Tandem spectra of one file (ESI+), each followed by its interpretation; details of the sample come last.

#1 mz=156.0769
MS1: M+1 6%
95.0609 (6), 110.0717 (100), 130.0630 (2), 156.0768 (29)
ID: C6H9N3O2, seen as [M+H]+; assigned to histidine, NC(Cc1c[nH]cn1)C(=O)O. (p = 0.91). It comes off at 750 s. CE 30.
Structure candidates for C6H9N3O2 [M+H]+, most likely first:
- histidine, NC(Cc1c[nH]cn1)C(=O)O: 0.91
- not listed: 0.09
Fragment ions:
- 156.0768 C6H10N3O2+ precursor
- 110.0717 C5H8N3+ histidine immonium
- 95.0609 C5H7N2+ loss of CH3NO2

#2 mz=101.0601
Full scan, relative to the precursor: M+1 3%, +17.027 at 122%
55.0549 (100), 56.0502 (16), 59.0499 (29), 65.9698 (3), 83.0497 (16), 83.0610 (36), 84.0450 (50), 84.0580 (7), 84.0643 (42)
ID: C5H9O2+; most likely C5H8O2 as [M+H]+. No structure assigned. (p = 0.91). It comes off at 750 s. CE 30.
Structure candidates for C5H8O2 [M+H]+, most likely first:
- 5-valerolactone, O=C1CCCCO1: 0.26
- not listed: 0.74
Fragment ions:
- 83.0497 C5H7O+ loss of H2O
- 59.0499 C3H7O+ loss of C2H2O
- 55.0549 C4H7+ loss of CH2O2

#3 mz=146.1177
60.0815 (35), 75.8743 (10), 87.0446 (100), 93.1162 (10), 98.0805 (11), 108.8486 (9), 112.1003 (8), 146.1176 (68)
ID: Ion formula C7H16NO2+; adduct and structure open. (p = 0.99). It comes off at 751 s. CE 30.
Fragment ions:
- 146.1176 C7H16NO2+ precursor
- 87.0446 C4H7O2+ loss of C3H9N
- 60.0815 C3H10N+ loss of C4H6O2

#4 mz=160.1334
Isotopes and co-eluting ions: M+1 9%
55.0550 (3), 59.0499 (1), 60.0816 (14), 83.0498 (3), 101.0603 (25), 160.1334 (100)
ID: Ion formula C8H18NO2+; adduct and structure open. (p = 1.00). It comes off at 752 s. CE 30.
Fragment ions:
- 160.1334 C8H18NO2+ precursor
- 101.0603 C5H9O2+ loss of C3H9N
- 83.0498 C5H7O+ loss of C3H11NO
- 60.0816 C3H10N+
- 55.0550 C4H7+

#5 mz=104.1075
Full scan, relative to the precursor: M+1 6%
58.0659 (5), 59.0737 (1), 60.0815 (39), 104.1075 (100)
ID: C5H14NO, seen as [M]+; assigned to Choline, C[N+](C)(C)CCO. (p = 0.93). It comes off at 752 s. CE 30.
Structure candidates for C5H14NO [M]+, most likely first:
- Choline, C[N+](C)(C)CCO: 0.93
- not listed: 0.07
Fragment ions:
- 104.1075 C5H14NO+ precursor
- 60.0815 C3H10N+ protonated trimethylamine
- 58.0659 C3H8N+ dimethyliminium

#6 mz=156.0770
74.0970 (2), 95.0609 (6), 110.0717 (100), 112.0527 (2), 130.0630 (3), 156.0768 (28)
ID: C6H9N3O2, seen as [M+H]+; assigned to histidine, NC(Cc1c[nH]cn1)C(=O)O. (p = 0.91). It comes off at 753 s. CE 30.
Structure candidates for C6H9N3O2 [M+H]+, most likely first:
- histidine, NC(Cc1c[nH]cn1)C(=O)O: 0.91
- not listed: 0.09
Fragment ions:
- 156.0768 C6H10N3O2+ precursor
- 110.0717 C5H8N3+ histidine immonium
- 95.0609 C5H7N2+ loss of CH3NO2

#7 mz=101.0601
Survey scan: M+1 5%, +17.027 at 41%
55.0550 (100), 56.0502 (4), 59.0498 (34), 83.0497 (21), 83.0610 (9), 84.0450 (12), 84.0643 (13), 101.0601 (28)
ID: C5H9O2+; most likely C5H8O2 as [M+H]+. No structure assigned. (p = 0.91). It comes off at 754 s. CE 30.
Structure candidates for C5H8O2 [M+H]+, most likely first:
- 5-valerolactone, O=C1CCCCO1: 0.26
- not listed: 0.74
Fragment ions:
- 101.0601 C5H9O2+ precursor
- 83.0497 C5H7O+ loss of H2O
- 59.0498 C3H7O+ loss of C2H2O
- 55.0550 C4H7+ loss of CH2O2

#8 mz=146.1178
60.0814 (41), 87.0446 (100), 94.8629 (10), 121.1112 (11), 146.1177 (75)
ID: Ion formula C7H16NO2+; adduct and structure open. (p = 1.00). It comes off at 755 s. CE 30.
Fragment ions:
- 146.1177 C7H16NO2+ precursor
- 87.0446 C4H7O2+ loss of C3H9N
- 60.0814 C3H10N+ loss of C4H6O2

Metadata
Species: Mus musculus
Acquired on: Thermo Q Exactive HF-X Orbitrap
Sample metadata: treatment: fasting 18 h; method: HILIC positive mode; genotype: hepatic Pptc7 knockout; material: Liver; extract: acetonitrile/methanol/water 4/4/2; chromatography: HILIC; Merck ZIC-HILIC (2.1x100 mm, 3.5 μm)
Dataset: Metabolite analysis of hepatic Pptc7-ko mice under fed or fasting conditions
